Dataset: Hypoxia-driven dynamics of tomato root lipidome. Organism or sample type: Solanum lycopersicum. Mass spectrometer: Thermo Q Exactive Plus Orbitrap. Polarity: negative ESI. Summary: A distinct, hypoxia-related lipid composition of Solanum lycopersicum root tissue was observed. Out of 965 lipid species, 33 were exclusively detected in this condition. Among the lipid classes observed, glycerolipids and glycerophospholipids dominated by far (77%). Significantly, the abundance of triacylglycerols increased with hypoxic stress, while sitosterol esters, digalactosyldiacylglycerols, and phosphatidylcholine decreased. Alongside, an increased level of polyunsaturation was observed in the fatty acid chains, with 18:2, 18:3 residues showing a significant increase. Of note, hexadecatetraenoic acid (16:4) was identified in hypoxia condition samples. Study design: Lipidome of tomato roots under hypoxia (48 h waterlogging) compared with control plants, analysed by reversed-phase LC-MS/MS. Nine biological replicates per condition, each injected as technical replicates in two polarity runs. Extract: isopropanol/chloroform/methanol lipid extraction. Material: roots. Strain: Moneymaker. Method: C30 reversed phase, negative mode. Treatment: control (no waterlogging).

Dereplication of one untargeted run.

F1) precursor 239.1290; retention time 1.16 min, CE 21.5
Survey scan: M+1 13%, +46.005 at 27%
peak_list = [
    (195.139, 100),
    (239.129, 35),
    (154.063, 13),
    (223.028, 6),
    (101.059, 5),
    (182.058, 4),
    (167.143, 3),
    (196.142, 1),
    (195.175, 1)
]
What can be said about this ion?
Ion C13H19O4-, likely [M-H]- of C13H20O4; structure open.
Peak assignments: 239.129 = precursor; 195.139 = C12H19O2- loss of CO2; 154.063 = C8H10O3-•
Chance of each structure for C13H20O4 [M-H]-: 7% CC(C)CC(=O)C1=C(O)C(CC(C)C)OC1=O; 7% CC(C)(C)C(=O)C1(O)OC(=O)C=C1C(C)(C)C (in silico); 86% something else

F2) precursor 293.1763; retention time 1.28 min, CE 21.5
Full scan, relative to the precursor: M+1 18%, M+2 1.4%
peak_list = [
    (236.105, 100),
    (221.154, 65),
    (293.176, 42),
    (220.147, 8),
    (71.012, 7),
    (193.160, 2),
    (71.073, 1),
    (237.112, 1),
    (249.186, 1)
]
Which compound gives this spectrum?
Composition C17H25O4-; not identified further.
Peak assignments: 293.176 = precursor; 236.105 = C13H16O4-•; 221.154 = C14H21O2- loss of C3H4O2

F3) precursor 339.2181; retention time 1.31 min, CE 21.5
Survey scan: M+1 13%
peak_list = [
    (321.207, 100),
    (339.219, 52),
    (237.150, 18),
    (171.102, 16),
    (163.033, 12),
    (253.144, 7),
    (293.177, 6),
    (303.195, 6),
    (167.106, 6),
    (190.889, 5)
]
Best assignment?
Ion C19H31O5-, likely [M-H]- of C19H32O5; structure open.
Peak assignments: 339.219 = precursor; 321.207 = C19H29O4- loss of H2O; 293.177 = C17H25O4- loss of C2H6O; 237.150 = C14H21O3- loss of C5H10O2; 171.102 = C9H15O3- loss of C10H16O2

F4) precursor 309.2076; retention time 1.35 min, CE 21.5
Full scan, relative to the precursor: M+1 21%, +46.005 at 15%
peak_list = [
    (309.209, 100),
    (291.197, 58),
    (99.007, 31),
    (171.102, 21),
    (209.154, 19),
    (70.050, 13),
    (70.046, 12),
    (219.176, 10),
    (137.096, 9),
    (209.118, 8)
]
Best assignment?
Ion C18H29O4-, likely [M-H]- of C18H30O4; structure open.
Peak assignments: 309.209 = precursor; 291.197 = C18H27O3- loss of H2O; 219.176 = C15H23O- loss of C3H6O3; 209.154 = C13H21O2- loss of C5H8O2; 209.118 = C12H17O3- loss of C6H12O; 171.102 = C9H15O3- loss of C9H14O

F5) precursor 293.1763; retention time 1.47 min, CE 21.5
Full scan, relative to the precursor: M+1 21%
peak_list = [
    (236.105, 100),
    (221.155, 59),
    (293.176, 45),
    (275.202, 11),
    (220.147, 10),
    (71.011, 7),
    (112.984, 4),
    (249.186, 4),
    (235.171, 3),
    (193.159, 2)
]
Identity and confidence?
Composition C17H25O4-; not identified further.
Peak assignments: 293.176 = precursor; 236.105 = C13H16O4-•; 221.155 = C14H21O2- loss of C3H4O2

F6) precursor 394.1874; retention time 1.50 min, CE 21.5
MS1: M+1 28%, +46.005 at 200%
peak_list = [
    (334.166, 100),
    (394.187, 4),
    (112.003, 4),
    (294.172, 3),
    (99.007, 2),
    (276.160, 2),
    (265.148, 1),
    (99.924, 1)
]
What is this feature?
Tentative composition C20H28NO7-.
Peak assignments: 394.187 = precursor; 334.166 = C18H24NO5- loss of C2H4O2

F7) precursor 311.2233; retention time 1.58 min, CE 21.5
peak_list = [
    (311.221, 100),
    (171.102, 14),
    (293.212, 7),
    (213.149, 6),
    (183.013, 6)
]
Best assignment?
Composition C18H31O4-; not identified further.
Peak assignments: 311.221 = precursor; 293.212 = C18H29O3- loss of H2O; 213.149 = C12H21O3- loss of C6H10O; 171.102 = C9H15O3- loss of C9H16O

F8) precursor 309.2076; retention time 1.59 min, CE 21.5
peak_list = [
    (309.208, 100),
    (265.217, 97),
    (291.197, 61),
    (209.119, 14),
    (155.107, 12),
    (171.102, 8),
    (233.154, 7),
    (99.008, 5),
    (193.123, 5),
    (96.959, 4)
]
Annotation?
Composition C18H29O4-; not identified further.
Peak assignments: 309.208 = precursor; 291.197 = C18H27O3- loss of H2O; 265.217 = C17H29O2- loss of CO2; 233.154 = C15H21O2- loss of C3H8O2; 209.119 = C12H17O3- loss of C6H12O; 193.123 = C12H17O2- loss of C6H12O2; 171.102 = C9H15O3- loss of C9H14O; 155.107 = C9H15O2- loss of C9H14O2; 99.008 = C4H3O3-

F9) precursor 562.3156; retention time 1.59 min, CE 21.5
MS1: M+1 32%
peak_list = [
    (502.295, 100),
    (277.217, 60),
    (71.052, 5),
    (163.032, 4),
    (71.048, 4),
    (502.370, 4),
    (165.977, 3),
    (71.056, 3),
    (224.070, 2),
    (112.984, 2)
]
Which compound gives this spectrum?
lysophosphatidylcholine; LPC 18:3; C26H48NO7P; [M+HCOO]-.
Peak assignments: 502.295 = C25H45NO7P- loss of C2H4O2; 277.217 = C18H29O2-

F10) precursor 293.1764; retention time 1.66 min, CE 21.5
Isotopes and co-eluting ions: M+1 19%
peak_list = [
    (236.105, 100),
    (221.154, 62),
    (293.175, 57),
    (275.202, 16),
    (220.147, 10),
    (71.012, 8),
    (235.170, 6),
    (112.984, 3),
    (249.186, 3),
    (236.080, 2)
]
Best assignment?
Ion C17H25O4-, likely [M-H]- of C17H26O4; structure open.
Peak assignments: 293.175 = precursor; 236.105 = C13H16O4-•; 235.170 = C15H23O2- loss of C2H2O2; 221.154 = C14H21O2- loss of C3H4O2; 220.147 = C14H20O2-•
Chance of each structure for C17H26O4 [M-H]-: 36% CC(C)(C)C1=CC(O)(CCC(=O)O)C=C(C(C)(C)C)C1=O; 4% CCOC(=O)C1=CC(O)(C(C)(C)C)C(=O)C(C(C)(C)C)=C1; 4% (3,5-ditert-butyl-4-hydroxyphenyl) 3-hydroxypropanoate, CC(C)(C)c1cc(OC(=O)CCO)cc(C(C)(C)C)c1O; 56% something else

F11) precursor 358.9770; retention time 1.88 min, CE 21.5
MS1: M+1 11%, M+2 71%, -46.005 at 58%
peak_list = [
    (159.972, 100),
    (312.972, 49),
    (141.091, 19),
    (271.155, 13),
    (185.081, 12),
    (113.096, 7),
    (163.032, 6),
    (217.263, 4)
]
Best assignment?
Composition C14H10Cl3N2O3-; not identified further. Class: Benzene and substituted derivatives.
Peak assignments: 163.032 = C10H8Cl- loss of C4H2Cl2N2O3; 159.972 = C6H4Cl2N- loss of C8H6ClNO3

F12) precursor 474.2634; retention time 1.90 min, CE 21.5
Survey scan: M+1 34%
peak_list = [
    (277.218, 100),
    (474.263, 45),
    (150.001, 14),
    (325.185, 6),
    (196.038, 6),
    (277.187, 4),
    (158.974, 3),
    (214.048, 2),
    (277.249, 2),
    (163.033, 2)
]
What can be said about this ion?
[M-H]- of LPE 18:3, C23H42NO7P (rule-based lipid annotation).
Peak assignments: 474.263 = precursor; 277.218 = C18H29O2- loss of C5H12NO5P; 196.038 = C5H11NO5P-

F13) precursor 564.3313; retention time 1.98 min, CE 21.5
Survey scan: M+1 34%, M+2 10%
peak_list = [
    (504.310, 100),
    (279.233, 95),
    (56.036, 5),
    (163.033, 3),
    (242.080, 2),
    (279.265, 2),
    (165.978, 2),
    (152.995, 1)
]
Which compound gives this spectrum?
Level 3: LPC 18:2 | C26H50NO7P | [M+HCOO]-.
Peak assignments: 504.310 = C25H47NO7P- loss of C2H4O2; 279.233 = C18H31O2-

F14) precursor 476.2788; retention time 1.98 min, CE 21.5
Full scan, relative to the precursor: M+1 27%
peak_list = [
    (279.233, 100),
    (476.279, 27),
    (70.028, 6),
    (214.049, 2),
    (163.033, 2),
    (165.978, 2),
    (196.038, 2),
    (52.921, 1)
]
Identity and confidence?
[M-H]- of LPE 18:2, C23H44NO7P (rule-based lipid annotation).
Peak assignments: 476.279 = precursor; 279.233 = C18H31O2- loss of C5H12NO5P

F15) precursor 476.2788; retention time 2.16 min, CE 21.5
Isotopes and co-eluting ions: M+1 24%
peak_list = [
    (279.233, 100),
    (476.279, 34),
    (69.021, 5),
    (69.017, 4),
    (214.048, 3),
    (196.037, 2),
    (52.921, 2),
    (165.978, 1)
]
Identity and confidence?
Lipid: LPE 18:2 (C23H44NO7P, [M-H]-).
Peak assignments: 476.279 = precursor; 279.233 = C18H31O2- loss of C5H12NO5P

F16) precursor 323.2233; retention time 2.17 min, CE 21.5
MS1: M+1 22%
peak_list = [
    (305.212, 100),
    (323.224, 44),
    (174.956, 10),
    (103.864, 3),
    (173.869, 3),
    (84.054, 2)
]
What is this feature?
Composition C19H31O4-; not identified further.
Peak assignments: 323.224 = precursor; 305.212 = C19H29O3- loss of H2O

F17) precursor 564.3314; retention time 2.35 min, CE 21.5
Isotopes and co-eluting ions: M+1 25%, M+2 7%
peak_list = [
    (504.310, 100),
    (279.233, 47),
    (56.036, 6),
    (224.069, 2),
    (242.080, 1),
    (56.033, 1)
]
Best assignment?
[M+HCOO]- of LPC 18:2, C26H50NO7P (rule-based lipid annotation).
Peak assignments: 504.310 = C25H47NO7P- loss of C2H4O2; 279.233 = C18H31O2-

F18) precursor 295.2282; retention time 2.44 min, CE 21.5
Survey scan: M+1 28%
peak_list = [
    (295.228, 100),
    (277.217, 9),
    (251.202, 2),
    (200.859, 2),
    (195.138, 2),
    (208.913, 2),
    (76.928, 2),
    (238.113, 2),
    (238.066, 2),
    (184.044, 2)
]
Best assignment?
Ion C18H31O3-, likely [M-H]- of C18H32O3; structure open. Class: Fatty Acyls.
Peak assignments: 295.228 = precursor; 277.217 = C18H29O2- loss of H2O; 251.202 = C16H27O2- loss of C2H4O; 195.138 = C12H19O2- loss of C6H12O

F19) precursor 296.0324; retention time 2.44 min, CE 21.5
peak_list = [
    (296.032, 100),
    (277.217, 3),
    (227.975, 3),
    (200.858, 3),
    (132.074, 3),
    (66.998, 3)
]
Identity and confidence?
No annotation.

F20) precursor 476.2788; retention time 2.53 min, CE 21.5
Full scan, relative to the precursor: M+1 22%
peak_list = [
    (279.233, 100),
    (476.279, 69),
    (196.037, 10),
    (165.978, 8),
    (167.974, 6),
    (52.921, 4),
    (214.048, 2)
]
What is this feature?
Lipid: LPE 18:2 (C23H44NO7P, [M-H]-).
Peak assignments: 476.279 = precursor; 279.233 = C18H31O2- loss of C5H12NO5P; 196.037 = C5H11NO5P-
